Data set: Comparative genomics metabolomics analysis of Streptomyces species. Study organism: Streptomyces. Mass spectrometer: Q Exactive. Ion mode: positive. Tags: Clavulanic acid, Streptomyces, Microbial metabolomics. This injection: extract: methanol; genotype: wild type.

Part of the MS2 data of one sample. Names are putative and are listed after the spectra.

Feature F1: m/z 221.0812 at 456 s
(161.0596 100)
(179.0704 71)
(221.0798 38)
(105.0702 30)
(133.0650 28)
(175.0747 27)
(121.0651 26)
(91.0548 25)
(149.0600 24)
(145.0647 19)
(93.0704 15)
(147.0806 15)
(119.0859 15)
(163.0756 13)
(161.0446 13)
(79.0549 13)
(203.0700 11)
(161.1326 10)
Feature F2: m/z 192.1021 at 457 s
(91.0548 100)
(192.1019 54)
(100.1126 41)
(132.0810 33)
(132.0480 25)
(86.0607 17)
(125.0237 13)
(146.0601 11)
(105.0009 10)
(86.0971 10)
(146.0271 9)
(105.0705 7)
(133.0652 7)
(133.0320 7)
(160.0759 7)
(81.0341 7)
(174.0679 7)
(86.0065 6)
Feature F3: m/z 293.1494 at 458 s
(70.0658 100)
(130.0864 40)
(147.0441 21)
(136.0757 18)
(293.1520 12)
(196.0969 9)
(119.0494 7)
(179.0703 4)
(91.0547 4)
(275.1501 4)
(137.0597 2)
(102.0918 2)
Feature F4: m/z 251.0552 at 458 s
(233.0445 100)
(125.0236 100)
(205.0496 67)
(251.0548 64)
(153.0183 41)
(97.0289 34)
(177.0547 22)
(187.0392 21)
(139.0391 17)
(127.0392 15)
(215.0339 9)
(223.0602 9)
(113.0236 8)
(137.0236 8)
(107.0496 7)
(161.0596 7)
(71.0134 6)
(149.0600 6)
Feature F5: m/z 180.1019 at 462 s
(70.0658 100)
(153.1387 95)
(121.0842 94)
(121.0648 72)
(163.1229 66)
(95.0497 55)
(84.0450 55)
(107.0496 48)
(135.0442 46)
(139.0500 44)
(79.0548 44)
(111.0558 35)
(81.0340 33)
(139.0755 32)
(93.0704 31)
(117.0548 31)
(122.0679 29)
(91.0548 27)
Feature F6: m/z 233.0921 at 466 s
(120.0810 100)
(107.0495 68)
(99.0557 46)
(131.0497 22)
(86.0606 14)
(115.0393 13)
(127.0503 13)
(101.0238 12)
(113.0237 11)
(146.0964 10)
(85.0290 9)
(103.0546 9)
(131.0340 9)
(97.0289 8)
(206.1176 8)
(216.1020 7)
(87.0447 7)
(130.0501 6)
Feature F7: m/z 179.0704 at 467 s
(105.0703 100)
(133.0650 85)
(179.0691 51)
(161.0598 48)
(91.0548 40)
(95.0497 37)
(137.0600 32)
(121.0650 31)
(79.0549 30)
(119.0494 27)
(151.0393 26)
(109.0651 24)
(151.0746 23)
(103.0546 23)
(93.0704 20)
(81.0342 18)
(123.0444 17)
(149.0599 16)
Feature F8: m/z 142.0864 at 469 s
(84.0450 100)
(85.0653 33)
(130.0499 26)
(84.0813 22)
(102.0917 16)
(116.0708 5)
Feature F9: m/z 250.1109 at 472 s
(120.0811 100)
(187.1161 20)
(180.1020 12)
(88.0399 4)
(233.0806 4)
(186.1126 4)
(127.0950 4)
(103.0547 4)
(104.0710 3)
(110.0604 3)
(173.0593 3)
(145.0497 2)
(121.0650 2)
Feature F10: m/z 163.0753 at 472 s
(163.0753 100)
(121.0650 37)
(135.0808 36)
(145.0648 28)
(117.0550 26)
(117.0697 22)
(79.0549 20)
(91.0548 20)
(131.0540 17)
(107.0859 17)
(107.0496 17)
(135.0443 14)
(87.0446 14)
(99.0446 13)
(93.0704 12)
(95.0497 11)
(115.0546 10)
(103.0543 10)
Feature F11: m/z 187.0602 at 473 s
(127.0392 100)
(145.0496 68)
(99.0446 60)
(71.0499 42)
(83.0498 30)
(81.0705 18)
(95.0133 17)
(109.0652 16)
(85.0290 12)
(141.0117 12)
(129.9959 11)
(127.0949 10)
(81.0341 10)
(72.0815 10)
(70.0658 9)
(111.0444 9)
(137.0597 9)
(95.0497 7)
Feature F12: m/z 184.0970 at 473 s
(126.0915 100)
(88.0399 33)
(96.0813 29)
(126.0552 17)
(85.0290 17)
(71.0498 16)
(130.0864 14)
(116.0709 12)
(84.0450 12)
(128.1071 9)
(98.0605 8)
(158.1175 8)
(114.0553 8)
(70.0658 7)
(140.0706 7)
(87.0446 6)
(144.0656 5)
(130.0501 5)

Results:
F1 (221.0812): The ion is C12H13O4+. Estimated probability 0.98.
F2 (192.1021): The ion is C11H14NO2+. Estimated probability 0.98.
F3 (293.1494): C15H21N2O4+; most likely C15H20N2O4 as [M+H]+. No structure assigned. Likely class: Carboxylic acids and derivatives.
F4 (251.0552): C12H11O6+; most likely C12H10O6 as [M+H]+. No structure assigned.
Chance of each structure for C12H10O6 [M+H]+: 3-(2,3,6-trihydroxyphenyl)benzene-1,2,4-triol, Oc1ccc(O)c(-c2c(O)ccc(O)c2O)c1O: 0.26; 5-(2,4,5-trihydroxyphenyl)benzene-1,2,4-triol, Oc1cc(O)c(-c2cc(O)c(O)cc2O)cc1O: 0.19; Difucol, Oc1cc(O)c(-c2c(O)cc(O)cc2O)c(O)c1: 0.04; 1,2-bis(2-hydroxypyran-2-yl)ethane-1,2-dione, O=C(C(=O)C1(O)C=CC=CO1)C1(O)C=CC=CO1: 0.03; other: 0.48
F5 (180.1019): The ion is C10H14NO2+. Estimated probability 0.99.
F6 (233.0921): The ion is C12H13N2O3+.
F7 (179.0704): No annotation.
F8 (142.0864): The ion is C7H12NO2+. Estimated probability 1.00.
F9 (250.1109): Unknown.
F10 (163.0753): The ion is C10H11O2+. Estimated probability 1.00.
F11 (187.0602): C8H11O5+; most likely C8H10O5 as [M+H]+. No structure assigned.
F12 (184.0970): The ion is C9H14NO3+.
